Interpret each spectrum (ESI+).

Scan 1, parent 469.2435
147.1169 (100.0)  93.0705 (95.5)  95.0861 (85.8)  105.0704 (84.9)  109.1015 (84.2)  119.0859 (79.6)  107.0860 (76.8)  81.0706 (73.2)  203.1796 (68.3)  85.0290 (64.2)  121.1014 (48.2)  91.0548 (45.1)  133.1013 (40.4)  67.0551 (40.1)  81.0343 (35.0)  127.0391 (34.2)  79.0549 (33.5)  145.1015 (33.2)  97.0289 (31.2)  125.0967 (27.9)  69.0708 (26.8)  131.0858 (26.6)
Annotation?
The ion is C24H37O9+. (p = 0.98). Collision energy 27.5.
Annotated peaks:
  67.0551 = C5H7+
  69.0708 = C5H9+
  79.0549 = C6H7+
  81.0343 = C5H5O+
  81.0706 = C6H9+
  85.0290 = C4H5O2+
  91.0548 = C7H7+
  93.0705 = C7H9+
  95.0861 = C7H11+
  97.0289 = C5H5O2+
  105.0704 = C8H9+
  107.0860 = C8H11+
  109.1015 = C8H13+
  119.0859 = C9H11+
  121.1014 = C9H13+
  125.0967 = C8H13O+
  127.0391 = C6H7O3+
  131.0858 = C10H11+
  133.1013 = C10H13+
  145.1015 = C11H13+
  147.1169 = C11H15+
  203.1796 = C15H23+

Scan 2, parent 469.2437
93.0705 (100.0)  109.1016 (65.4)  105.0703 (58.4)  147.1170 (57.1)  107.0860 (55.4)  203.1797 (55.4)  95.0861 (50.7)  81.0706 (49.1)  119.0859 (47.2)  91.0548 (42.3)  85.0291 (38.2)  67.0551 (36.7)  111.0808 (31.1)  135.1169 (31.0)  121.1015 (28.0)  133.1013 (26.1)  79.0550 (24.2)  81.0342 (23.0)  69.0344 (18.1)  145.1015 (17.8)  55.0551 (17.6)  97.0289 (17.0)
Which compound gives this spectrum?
The ion is C24H37O9+. (p = 0.98). Collision energy 27.5.
Annotated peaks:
  55.0551 = C4H7+
  67.0551 = C5H7+
  69.0344 = C4H5O+
  79.0550 = C6H7+
  81.0342 = C5H5O+
  81.0706 = C6H9+
  85.0291 = C4H5O2+
  91.0548 = C7H7+
  93.0705 = C7H9+
  95.0861 = C7H11+
  97.0289 = C5H5O2+
  105.0703 = C8H9+
  107.0860 = C8H11+
  109.1016 = C8H13+
  111.0808 = C7H11O+
  119.0859 = C9H11+
  121.1015 = C9H13+
  133.1013 = C10H13+
  135.1169 = C10H15+
  145.1015 = C11H13+
  147.1170 = C11H15+
  203.1797 = C15H23+

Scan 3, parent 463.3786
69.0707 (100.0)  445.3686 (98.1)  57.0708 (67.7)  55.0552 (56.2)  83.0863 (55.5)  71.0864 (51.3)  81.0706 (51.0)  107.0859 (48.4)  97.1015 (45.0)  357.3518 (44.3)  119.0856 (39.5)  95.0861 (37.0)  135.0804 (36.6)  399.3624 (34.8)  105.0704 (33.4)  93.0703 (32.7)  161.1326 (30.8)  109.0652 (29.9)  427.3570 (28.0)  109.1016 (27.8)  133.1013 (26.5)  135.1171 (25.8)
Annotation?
The ion is C29H51O4+. (p = 0.99). Collision energy 27.5.
Annotated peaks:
  55.0552 = C4H7+
  57.0708 = C4H9+
  69.0707 = C5H9+
  71.0864 = C5H11+
  81.0706 = C6H9+
  83.0863 = C6H11+
  93.0703 = C7H9+
  95.0861 = C7H11+
  97.1015 = C7H13+
  105.0704 = C8H9+
  107.0859 = C8H11+
  109.0652 = C7H9O+
  109.1016 = C8H13+
  119.0856 = C9H11+
  133.1013 = C10H13+
  135.0804 = C9H11O+
  135.1171 = C10H15+
  161.1326 = C12H17+
  357.3518 = C26H45+
  399.3624 = C28H47O+ loss of CH2O2 + H2O
  427.3570 = C29H47O2+ loss of 2 H2O
  445.3686 = C29H49O3+ loss of H2O
Candidates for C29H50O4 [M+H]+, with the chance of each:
  Alpha-Tocospiro A, CC(=O)C1(O)C(C)=C(C)C(=O)C12CCC(C)(CCCC(C)CCCC(C)CCCC(C)C)O2 (0.16)
  CC1=C(CCC(C)(O)CCCC(C)CCCC(C)CCCC(C)C)C(=O)C2(C)OC2(C)C1=O (0.07)
  CC1=C(C)C(=O)C2(CCC(C)(O)CCCC(C)CCCC(C)CCCC(C)C)OC2(C)C1=O (0.05)
  CC(=O)C12OC(C)(CCCC(C)CCCC(C)CCCC(C)C)CCC1(O)C(=O)C(C)=C2C (0.05)
  other (0.67)

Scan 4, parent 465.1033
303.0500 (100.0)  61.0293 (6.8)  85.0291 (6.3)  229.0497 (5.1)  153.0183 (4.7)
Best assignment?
[M+H]+, C21H20O12, O=c1c(OC2OC(CO)C(O)C(O)C2O)c(-c2ccc(O)c(O)c2)oc2cc(O)cc(O)c12, Hyperoside [level 2] Stereochemistry is not determined. Class: Flavonoids. Collision energy 27.5.
Annotated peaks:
  61.0293 = C2H5O2+
  85.0291 = C4H5O2+
  153.0183 = C7H5O4+
  229.0497 = C13H9O4+
  303.0500 = C15H11O7+

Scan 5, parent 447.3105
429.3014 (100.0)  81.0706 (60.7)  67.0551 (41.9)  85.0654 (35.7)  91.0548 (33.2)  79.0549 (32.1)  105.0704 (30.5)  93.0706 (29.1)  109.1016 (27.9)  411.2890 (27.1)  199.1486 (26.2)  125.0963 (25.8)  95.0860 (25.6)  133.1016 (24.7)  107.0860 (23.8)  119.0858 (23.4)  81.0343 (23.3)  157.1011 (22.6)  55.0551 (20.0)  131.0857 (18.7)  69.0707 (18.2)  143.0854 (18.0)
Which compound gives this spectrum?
The ion is C27H43O5+. Class: Steroids and steroid derivatives. (p = 1.00). Collision energy 27.5.
Annotated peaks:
  55.0551 = C4H7+
  67.0551 = C5H7+
  69.0707 = C5H9+
  79.0549 = C6H7+
  81.0343 = C5H5O+
  81.0706 = C6H9+
  85.0654 = C5H9O+
  91.0548 = C7H7+
  93.0706 = C7H9+
  95.0860 = C7H11+
  105.0704 = C8H9+
  107.0860 = C8H11+
  109.1016 = C8H13+
  119.0858 = C9H11+
  125.0963 = C8H13O+
  131.0857 = C10H11+
  133.1016 = C10H13+
  143.0854 = C11H11+
  157.1011 = C12H13+
  199.1486 = C15H19+
  429.3014 = C27H41O4+ loss of H2O

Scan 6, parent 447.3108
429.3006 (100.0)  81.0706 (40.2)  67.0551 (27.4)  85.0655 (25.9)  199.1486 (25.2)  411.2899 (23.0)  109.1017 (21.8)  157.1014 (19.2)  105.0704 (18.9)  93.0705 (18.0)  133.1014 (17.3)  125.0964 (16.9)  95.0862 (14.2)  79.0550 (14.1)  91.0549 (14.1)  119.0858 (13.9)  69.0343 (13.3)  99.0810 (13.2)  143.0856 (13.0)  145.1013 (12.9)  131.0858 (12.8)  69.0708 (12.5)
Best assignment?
The ion is C27H43O5+. Class: Steroids and steroid derivatives. (p = 1.00). Collision energy 27.5.
Annotated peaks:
  67.0551 = C5H7+
  69.0343 = C4H5O+
  69.0708 = C5H9+
  79.0550 = C6H7+
  81.0706 = C6H9+
  85.0655 = C5H9O+
  91.0549 = C7H7+
  93.0705 = C7H9+
  95.0862 = C7H11+
  99.0810 = C6H11O+
  105.0704 = C8H9+
  109.1017 = C8H13+
  119.0858 = C9H11+
  125.0964 = C8H13O+
  131.0858 = C10H11+
  133.1014 = C10H13+
  143.0856 = C11H11+
  145.1013 = C11H13+
  157.1014 = C12H13+
  199.1486 = C15H19+
  411.2899 = C27H39O3+ loss of 2 H2O
  429.3006 = C27H41O4+ loss of H2O

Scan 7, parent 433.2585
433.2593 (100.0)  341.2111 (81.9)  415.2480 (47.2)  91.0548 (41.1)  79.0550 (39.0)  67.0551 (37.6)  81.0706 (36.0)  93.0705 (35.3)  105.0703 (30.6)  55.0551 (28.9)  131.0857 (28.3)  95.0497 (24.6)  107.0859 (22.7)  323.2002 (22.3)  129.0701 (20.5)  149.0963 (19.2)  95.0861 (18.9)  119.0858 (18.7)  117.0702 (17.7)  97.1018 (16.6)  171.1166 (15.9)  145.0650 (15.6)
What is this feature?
The ion is C25H37O6+. (p = 1.00). Collision energy 27.5.
Annotated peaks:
  55.0551 = C4H7+
  67.0551 = C5H7+
  79.0550 = C6H7+
  81.0706 = C6H9+
  91.0548 = C7H7+
  93.0705 = C7H9+
  95.0497 = C6H7O+
  95.0861 = C7H11+
  97.1018 = C7H13+
  105.0703 = C8H9+
  107.0859 = C8H11+
  117.0702 = C9H9+
  119.0858 = C9H11+
  129.0701 = C10H9+
  131.0857 = C10H11+
  145.0650 = C10H9O+
  149.0963 = C10H13O+
  171.1166 = C13H15+
  341.2111 = C22H29O3+ loss of C3H8O3
  415.2480 = C25H35O5+ loss of H2O
  433.2593 = precursor

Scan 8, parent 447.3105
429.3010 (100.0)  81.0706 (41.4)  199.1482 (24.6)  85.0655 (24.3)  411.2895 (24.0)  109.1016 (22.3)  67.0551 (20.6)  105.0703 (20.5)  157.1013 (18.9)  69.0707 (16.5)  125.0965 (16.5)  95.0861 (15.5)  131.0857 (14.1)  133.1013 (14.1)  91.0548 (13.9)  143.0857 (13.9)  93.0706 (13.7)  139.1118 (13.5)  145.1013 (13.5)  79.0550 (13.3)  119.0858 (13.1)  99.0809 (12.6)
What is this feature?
The ion is C27H43O5+. Class: Steroids and steroid derivatives. (p = 1.00). Collision energy 27.5.
Annotated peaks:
  67.0551 = C5H7+
  69.0707 = C5H9+
  79.0550 = C6H7+
  81.0706 = C6H9+
  85.0655 = C5H9O+
  91.0548 = C7H7+
  93.0706 = C7H9+
  95.0861 = C7H11+
  99.0809 = C6H11O+
  105.0703 = C8H9+
  109.1016 = C8H13+
  119.0858 = C9H11+
  125.0965 = C8H13O+
  131.0857 = C10H11+
  133.1013 = C10H13+
  139.1118 = C9H15O+
  143.0857 = C11H11+
  145.1013 = C11H13+
  157.1013 = C12H13+
  199.1482 = C15H19+
  411.2895 = C27H39O3+ loss of 2 H2O
  429.3010 = C27H41O4+ loss of H2O

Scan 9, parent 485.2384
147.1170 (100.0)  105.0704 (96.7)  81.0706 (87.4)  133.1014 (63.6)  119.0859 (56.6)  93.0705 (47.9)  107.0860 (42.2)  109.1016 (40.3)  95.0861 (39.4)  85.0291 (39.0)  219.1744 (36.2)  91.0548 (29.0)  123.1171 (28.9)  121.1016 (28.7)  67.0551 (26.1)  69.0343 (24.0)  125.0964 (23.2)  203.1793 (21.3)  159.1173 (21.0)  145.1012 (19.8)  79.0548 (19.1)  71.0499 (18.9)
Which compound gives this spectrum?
The ion is C24H37O10+. (p = 0.98). Collision energy 27.5.
Annotated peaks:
  67.0551 = C5H7+
  69.0343 = C4H5O+
  71.0499 = C4H7O+
  79.0548 = C6H7+
  81.0706 = C6H9+
  85.0291 = C4H5O2+
  91.0548 = C7H7+
  93.0705 = C7H9+
  95.0861 = C7H11+
  105.0704 = C8H9+
  107.0860 = C8H11+
  109.1016 = C8H13+
  119.0859 = C9H11+
  121.1016 = C9H13+
  123.1171 = C9H15+
  125.0964 = C8H13O+
  133.1014 = C10H13+
  145.1012 = C11H13+
  147.1170 = C11H15+
  159.1173 = C12H15+
  203.1793 = C15H23+
  219.1744 = C15H23O+

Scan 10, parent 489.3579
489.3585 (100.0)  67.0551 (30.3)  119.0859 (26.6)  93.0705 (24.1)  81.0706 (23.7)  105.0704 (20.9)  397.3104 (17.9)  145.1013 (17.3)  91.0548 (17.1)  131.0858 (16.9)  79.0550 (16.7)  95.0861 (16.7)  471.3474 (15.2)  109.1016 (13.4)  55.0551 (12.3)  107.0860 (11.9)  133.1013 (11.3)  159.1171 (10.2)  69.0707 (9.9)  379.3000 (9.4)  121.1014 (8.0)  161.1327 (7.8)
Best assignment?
The ion is C30H49O5+. (p = 1.00). Collision energy 27.5.
Annotated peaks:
  55.0551 = C4H7+
  67.0551 = C5H7+
  69.0707 = C5H9+
  79.0550 = C6H7+
  81.0706 = C6H9+
  91.0548 = C7H7+
  93.0705 = C7H9+
  95.0861 = C7H11+
  105.0704 = C8H9+
  107.0860 = C8H11+
  109.1016 = C8H13+
  119.0859 = C9H11+
  121.1014 = C9H13+
  131.0858 = C10H11+
  133.1013 = C10H13+
  145.1013 = C11H13+
  159.1171 = C12H15+
  161.1327 = C12H17+
  379.3000 = C27H39O+
  397.3104 = C27H41O2+ loss of C3H8O3
  471.3474 = C30H47O4+ loss of H2O
  489.3585 = precursor

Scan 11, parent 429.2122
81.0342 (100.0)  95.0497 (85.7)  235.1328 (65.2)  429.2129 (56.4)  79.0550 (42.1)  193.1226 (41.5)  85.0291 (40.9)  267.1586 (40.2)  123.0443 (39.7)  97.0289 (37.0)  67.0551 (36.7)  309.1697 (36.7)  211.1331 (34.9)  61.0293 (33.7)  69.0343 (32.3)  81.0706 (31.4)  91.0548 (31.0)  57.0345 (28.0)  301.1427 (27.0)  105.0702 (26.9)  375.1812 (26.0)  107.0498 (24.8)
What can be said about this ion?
The ion is C21H33O9+. (p = 0.96). Collision energy 27.5.
Annotated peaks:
  57.0345 = C3H5O+
  61.0293 = C2H5O2+
  67.0551 = C5H7+
  69.0343 = C4H5O+
  79.0550 = C6H7+
  81.0342 = C5H5O+
  81.0706 = C6H9+
  85.0291 = C4H5O2+
  91.0548 = C7H7+
  95.0497 = C6H7O+
  97.0289 = C5H5O2+
  105.0702 = C8H9+
  107.0498 = C7H7O+
  123.0443 = C7H7O2+
  193.1226 = C12H17O2+
  211.1331 = C12H19O3+
  235.1328 = C14H19O3+
  309.1697 = C17H25O5+
  375.1812 = C21H27O6+ loss of 3 H2O
  429.2129 = precursor

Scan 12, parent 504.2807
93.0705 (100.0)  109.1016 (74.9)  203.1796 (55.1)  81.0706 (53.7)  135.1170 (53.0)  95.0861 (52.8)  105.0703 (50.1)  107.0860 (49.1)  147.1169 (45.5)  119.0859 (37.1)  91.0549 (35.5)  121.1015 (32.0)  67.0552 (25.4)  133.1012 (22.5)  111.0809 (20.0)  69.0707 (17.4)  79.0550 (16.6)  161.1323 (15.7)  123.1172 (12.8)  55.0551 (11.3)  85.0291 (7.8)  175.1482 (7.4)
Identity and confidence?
Likely formula C24H38O10 ([M+NH4]+, ion C24H42NO10+). (p = 0.98). Collision energy 27.5.
Annotated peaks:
  55.0551 = C4H7+
  67.0552 = C5H7+
  69.0707 = C5H9+
  79.0550 = C6H7+
  81.0706 = C6H9+
  85.0291 = C4H5O2+
  91.0549 = C7H7+
  93.0705 = C7H9+
  95.0861 = C7H11+
  105.0703 = C8H9+
  107.0860 = C8H11+
  109.1016 = C8H13+
  111.0809 = C7H11O+
  119.0859 = C9H11+
  121.1015 = C9H13+
  123.1172 = C9H15+
  133.1012 = C10H13+
  135.1170 = C10H15+
  147.1169 = C11H15+
  161.1323 = C12H17+
  175.1482 = C13H19+
  203.1796 = C15H23+

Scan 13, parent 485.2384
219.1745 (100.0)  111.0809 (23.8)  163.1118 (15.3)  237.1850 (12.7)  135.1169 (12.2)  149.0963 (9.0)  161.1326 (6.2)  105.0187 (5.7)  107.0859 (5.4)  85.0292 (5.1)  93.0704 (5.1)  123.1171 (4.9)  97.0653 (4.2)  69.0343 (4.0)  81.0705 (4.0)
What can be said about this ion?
The ion is C24H37O10+. Class: Prenol lipids. (p = 1.00). Collision energy 27.5.
Annotated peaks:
  69.0343 = C4H5O+
  81.0705 = C6H9+
  85.0292 = C4H5O2+
  93.0704 = C7H9+
  97.0653 = C6H9O+
  105.0187 = C3H5O4+
  107.0859 = C8H11+
  111.0809 = C7H11O+
  123.1171 = C9H15+
  135.1169 = C10H15+
  149.0963 = C10H13O+
  161.1326 = C12H17+
  163.1118 = C11H15O+
  219.1745 = C15H23O+
  237.1850 = C15H25O2+

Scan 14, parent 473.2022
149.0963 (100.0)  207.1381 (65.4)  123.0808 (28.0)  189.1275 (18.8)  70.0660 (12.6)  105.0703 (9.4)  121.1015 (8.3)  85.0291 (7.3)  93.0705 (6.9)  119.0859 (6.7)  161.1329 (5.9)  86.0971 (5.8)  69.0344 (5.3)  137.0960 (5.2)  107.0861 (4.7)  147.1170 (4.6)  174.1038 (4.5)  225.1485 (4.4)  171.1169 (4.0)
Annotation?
Ion C22H33O11+; neutral C22H32O11, RDBE 7; structure open. Collision energy 27.5.
Annotated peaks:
  69.0344 = C4H5O+
  85.0291 = C4H5O2+
  93.0705 = C7H9+
  105.0703 = C8H9+
  107.0861 = C8H11+
  119.0859 = C9H11+
  121.1015 = C9H13+
  123.0808 = C8H11O+
  137.0960 = C9H13O+
  147.1170 = C11H15+
  149.0963 = C10H13O+
  161.1329 = C12H17+
  171.1169 = C13H15+
  189.1275 = C13H17O+
  207.1381 = C13H19O2+
  225.1485 = C13H21O3+

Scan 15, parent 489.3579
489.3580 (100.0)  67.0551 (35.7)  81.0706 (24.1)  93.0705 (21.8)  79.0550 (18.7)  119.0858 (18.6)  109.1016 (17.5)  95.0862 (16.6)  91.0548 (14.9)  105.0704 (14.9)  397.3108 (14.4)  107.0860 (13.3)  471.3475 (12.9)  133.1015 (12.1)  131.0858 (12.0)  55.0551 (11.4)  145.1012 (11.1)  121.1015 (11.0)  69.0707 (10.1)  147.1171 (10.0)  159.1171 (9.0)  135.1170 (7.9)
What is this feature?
The ion is C30H49O5+. (p = 1.00). Collision energy 27.5.
Annotated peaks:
  55.0551 = C4H7+
  67.0551 = C5H7+
  69.0707 = C5H9+
  79.0550 = C6H7+
  81.0706 = C6H9+
  91.0548 = C7H7+
  93.0705 = C7H9+
  95.0862 = C7H11+
  105.0704 = C8H9+
  107.0860 = C8H11+
  109.1016 = C8H13+
  119.0858 = C9H11+
  121.1015 = C9H13+
  131.0858 = C10H11+
  133.1015 = C10H13+
  135.1170 = C10H15+
  145.1012 = C11H13+
  147.1171 = C11H15+
  159.1171 = C12H15+
  397.3108 = C27H41O2+ loss of C3H8O3
  471.3475 = C30H47O4+ loss of H2O
  489.3580 = precursor

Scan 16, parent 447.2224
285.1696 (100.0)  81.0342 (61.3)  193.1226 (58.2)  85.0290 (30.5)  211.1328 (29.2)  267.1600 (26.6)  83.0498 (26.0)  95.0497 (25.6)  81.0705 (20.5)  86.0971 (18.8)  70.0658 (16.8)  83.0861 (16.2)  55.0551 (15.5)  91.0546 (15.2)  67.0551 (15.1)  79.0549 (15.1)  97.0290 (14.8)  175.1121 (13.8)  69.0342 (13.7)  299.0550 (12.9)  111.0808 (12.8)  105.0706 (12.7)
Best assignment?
Ion C21H35O10+; neutral C21H34O10, RDBE 5; structure open. Collision energy 27.5.
Annotated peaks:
  55.0551 = C4H7+
  67.0551 = C5H7+
  69.0342 = C4H5O+
  79.0549 = C6H7+
  81.0342 = C5H5O+
  81.0705 = C6H9+
  83.0498 = C5H7O+
  83.0861 = C6H11+
  85.0290 = C4H5O2+
  91.0546 = C7H7+
  95.0497 = C6H7O+
  97.0290 = C5H5O2+
  105.0706 = C8H9+
  111.0808 = C7H11O+
  175.1121 = C12H15O+
  193.1226 = C12H17O2+
  211.1328 = C12H19O3+
  267.1600 = C15H23O4+
  285.1696 = C15H25O5+

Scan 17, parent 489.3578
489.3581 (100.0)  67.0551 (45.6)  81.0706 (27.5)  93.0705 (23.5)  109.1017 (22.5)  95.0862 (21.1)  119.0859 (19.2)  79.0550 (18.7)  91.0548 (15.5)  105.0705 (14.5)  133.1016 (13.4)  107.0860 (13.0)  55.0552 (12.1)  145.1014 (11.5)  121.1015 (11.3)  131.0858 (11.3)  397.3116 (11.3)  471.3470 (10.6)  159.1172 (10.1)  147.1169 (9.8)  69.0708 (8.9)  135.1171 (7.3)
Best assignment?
The ion is C30H49O5+. (p = 1.00). Collision energy 27.5.
Annotated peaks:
  55.0552 = C4H7+
  67.0551 = C5H7+
  69.0708 = C5H9+
  79.0550 = C6H7+
  81.0706 = C6H9+
  91.0548 = C7H7+
  93.0705 = C7H9+
  95.0862 = C7H11+
  105.0705 = C8H9+
  107.0860 = C8H11+
  109.1017 = C8H13+
  119.0859 = C9H11+
  121.1015 = C9H13+
  131.0858 = C10H11+
  133.1016 = C10H13+
  135.1171 = C10H15+
  145.1014 = C11H13+
  147.1169 = C11H15+
  159.1172 = C12H15+
  397.3116 = C27H41O2+ loss of C3H8O3
  471.3470 = C30H47O4+ loss of H2O
  489.3581 = precursor

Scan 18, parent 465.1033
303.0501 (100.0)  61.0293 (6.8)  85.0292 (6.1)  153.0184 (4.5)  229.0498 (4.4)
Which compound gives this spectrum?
Hyperoside, C21H20O12, [M+H]+, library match (level 2). SMILES O=c1c(OC2OC(CO)C(O)C(O)C2O)c(-c2ccc(O)c(O)c2)oc2cc(O)cc(O)c12 Could also be Isoquercitroside (O=c1c(OC2OC(C(O)CO)C(O)C2O)c(-c2ccc(O)c(O)c2)oc2cc(O)cc(O)c12). (Phenylpropanoids and polyketides / Flavonoids). Collision energy 27.5.
Annotated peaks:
  61.0293 = C2H5O2+
  85.0292 = C4H5O2+
  153.0184 = C7H5O4+
  229.0498 = C13H9O4+
  303.0501 = C15H11O7+

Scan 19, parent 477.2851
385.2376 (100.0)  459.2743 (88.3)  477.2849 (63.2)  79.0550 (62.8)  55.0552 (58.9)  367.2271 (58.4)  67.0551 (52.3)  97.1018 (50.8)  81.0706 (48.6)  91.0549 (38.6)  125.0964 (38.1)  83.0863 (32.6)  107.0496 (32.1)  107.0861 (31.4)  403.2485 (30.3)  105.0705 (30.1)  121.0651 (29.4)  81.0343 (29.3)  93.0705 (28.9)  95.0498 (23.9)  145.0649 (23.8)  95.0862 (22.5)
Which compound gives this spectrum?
The ion is C27H41O7+. (p = 0.95). Collision energy 27.5.
Annotated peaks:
  55.0552 = C4H7+
  67.0551 = C5H7+
  79.0550 = C6H7+
  81.0343 = C5H5O+
  81.0706 = C6H9+
  83.0863 = C6H11+
  91.0549 = C7H7+
  93.0705 = C7H9+
  95.0498 = C6H7O+
  95.0862 = C7H11+
  97.1018 = C7H13+
  105.0705 = C8H9+
  107.0496 = C7H7O+
  107.0861 = C8H11+
  121.0651 = C8H9O+
  125.0964 = C8H13O+
  145.0649 = C10H9O+
  367.2271 = C24H31O3+
  385.2376 = C24H33O4+ loss of C3H8O3
  403.2485 = C24H35O5+ loss of C3H6O2
  459.2743 = C27H39O6+ loss of H2O
  477.2849 = precursor

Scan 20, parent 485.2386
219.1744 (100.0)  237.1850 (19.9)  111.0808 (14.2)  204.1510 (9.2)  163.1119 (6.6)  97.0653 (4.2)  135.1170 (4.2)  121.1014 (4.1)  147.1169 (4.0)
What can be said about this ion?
The ion is C24H37O10+. Class: Prenol lipids. (p = 1.00). Collision energy 27.5.
Annotated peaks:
  97.0653 = C6H9O+
  111.0808 = C7H11O+
  121.1014 = C9H13+
  135.1170 = C10H15+
  147.1169 = C11H15+
  163.1119 = C11H15O+
  219.1744 = C15H23O+
  237.1850 = C15H25O2+

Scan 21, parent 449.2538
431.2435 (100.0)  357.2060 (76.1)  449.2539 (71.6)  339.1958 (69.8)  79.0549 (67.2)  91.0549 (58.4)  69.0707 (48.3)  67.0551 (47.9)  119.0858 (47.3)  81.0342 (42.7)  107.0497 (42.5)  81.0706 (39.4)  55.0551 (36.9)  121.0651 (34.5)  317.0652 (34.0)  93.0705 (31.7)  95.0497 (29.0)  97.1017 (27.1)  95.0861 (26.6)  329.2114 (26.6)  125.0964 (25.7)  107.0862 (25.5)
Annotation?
The ion is C25H37O7+. (p = 0.99). Collision energy 27.5.
Annotated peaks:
  55.0551 = C4H7+
  67.0551 = C5H7+
  69.0707 = C5H9+
  79.0549 = C6H7+
  81.0342 = C5H5O+
  81.0706 = C6H9+
  91.0549 = C7H7+
  93.0705 = C7H9+
  95.0497 = C6H7O+
  95.0861 = C7H11+
  97.1017 = C7H13+
  107.0497 = C7H7O+
  107.0862 = C8H11+
  119.0858 = C9H11+
  121.0651 = C8H9O+
  125.0964 = C8H13O+
  329.2114 = C21H29O3+
  339.1958 = C22H27O3+
  357.2060 = C22H29O4+ loss of C3H8O3
  431.2435 = C25H35O6+ loss of H2O
  449.2539 = precursor

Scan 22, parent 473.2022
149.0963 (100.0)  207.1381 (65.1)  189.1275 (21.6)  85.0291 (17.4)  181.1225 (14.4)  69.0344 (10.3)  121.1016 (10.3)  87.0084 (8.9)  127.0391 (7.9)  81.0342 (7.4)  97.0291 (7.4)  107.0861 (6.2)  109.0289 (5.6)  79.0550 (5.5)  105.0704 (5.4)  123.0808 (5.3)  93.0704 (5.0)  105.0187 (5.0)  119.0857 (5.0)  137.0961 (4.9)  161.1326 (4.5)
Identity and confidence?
The ion is C22H33O11+. (p = 0.99). Collision energy 27.5.
Annotated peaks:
  69.0344 = C4H5O+
  79.0550 = C6H7+
  81.0342 = C5H5O+
  85.0291 = C4H5O2+
  87.0084 = C3H3O3+
  93.0704 = C7H9+
  97.0291 = C5H5O2+
  105.0187 = C3H5O4+
  105.0704 = C8H9+
  107.0861 = C8H11+
  109.0289 = C6H5O2+
  119.0857 = C9H11+
  121.1016 = C9H13+
  123.0808 = C8H11O+
  127.0391 = C6H7O3+
  137.0961 = C9H13O+
  149.0963 = C10H13O+
  161.1326 = C12H17+
  181.1225 = C11H17O2+
  189.1275 = C13H17O+
  207.1381 = C13H19O2+

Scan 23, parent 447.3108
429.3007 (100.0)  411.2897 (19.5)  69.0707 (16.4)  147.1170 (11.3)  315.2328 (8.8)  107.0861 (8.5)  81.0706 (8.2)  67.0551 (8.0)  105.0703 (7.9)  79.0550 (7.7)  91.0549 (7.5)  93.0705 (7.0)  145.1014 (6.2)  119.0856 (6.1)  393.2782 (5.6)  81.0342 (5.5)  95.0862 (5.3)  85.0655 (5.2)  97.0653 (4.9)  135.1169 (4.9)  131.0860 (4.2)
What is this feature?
The ion is C27H43O5+. (p = 1.00). Collision energy 27.5.
Annotated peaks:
  67.0551 = C5H7+
  69.0707 = C5H9+
  79.0550 = C6H7+
  81.0342 = C5H5O+
  81.0706 = C6H9+
  85.0655 = C5H9O+
  91.0549 = C7H7+
  93.0705 = C7H9+
  95.0862 = C7H11+
  97.0653 = C6H9O+
  105.0703 = C8H9+
  107.0861 = C8H11+
  119.0856 = C9H11+
  131.0860 = C10H11+
  135.1169 = C10H15+
  145.1014 = C11H13+
  147.1170 = C11H15+
  315.2328 = C21H31O2+
  411.2897 = C27H39O3+ loss of 2 H2O
  429.3007 = C27H41O4+ loss of H2O

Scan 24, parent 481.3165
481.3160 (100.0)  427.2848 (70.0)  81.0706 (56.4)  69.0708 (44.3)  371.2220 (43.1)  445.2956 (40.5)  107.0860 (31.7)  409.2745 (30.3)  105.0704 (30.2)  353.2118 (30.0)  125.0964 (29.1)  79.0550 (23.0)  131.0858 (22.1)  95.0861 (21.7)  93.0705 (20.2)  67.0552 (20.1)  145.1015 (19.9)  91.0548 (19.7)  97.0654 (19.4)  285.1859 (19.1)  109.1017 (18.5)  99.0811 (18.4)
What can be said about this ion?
The ion is C27H45O7+. Class: Steroids and steroid derivatives. (p = 1.00). Collision energy 27.5.
Annotated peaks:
  67.0552 = C5H7+
  69.0708 = C5H9+
  79.0550 = C6H7+
  81.0706 = C6H9+
  91.0548 = C7H7+
  93.0705 = C7H9+
  95.0861 = C7H11+
  97.0654 = C6H9O+
  99.0811 = C6H11O+
  105.0704 = C8H9+
  107.0860 = C8H11+
  109.1017 = C8H13+
  125.0964 = C8H13O+
  131.0858 = C10H11+
  145.1015 = C11H13+
  409.2745 = C27H37O3+ loss of H8O4
  427.2848 = C27H39O4+ loss of 3 H2O
  445.2956 = C27H41O5+ loss of 2 H2O
  481.3160 = precursor
Candidates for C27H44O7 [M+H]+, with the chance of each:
  Ecdysterone, CC(C)(O)CCC(O)C(C)(O)C1CCC2(O)C3=CC(=O)C4CC(O)C(O)CC4(C)C3CCC12C (0.12)
  other (0.88)

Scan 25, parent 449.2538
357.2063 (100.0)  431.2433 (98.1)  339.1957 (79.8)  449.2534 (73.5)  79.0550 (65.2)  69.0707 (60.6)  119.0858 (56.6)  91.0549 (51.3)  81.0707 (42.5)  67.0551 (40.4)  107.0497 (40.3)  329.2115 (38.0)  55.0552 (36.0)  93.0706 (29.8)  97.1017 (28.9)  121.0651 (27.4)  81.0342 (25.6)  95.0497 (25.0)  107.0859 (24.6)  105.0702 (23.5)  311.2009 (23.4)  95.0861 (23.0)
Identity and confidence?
The ion is C25H37O7+. (p = 0.99). Collision energy 27.5.
Annotated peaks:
  55.0552 = C4H7+
  67.0551 = C5H7+
  69.0707 = C5H9+
  79.0550 = C6H7+
  81.0342 = C5H5O+
  81.0707 = C6H9+
  91.0549 = C7H7+
  93.0706 = C7H9+
  95.0497 = C6H7O+
  95.0861 = C7H11+
  97.1017 = C7H13+
  105.0702 = C8H9+
  107.0497 = C7H7O+
  107.0859 = C8H11+
  119.0858 = C9H11+
  121.0651 = C8H9O+
  311.2009 = C21H27O2+
  329.2115 = C21H29O3+
  339.1957 = C22H27O3+
  357.2063 = C22H29O4+ loss of C3H8O3
  431.2433 = C25H35O6+ loss of H2O
  449.2534 = precursor

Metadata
Study organism: Solanum nigrum
Mass spectrometer: Q Exactive
Study: Reference metabolome of Solanum nigrum, several tissues, redundant spectra removed
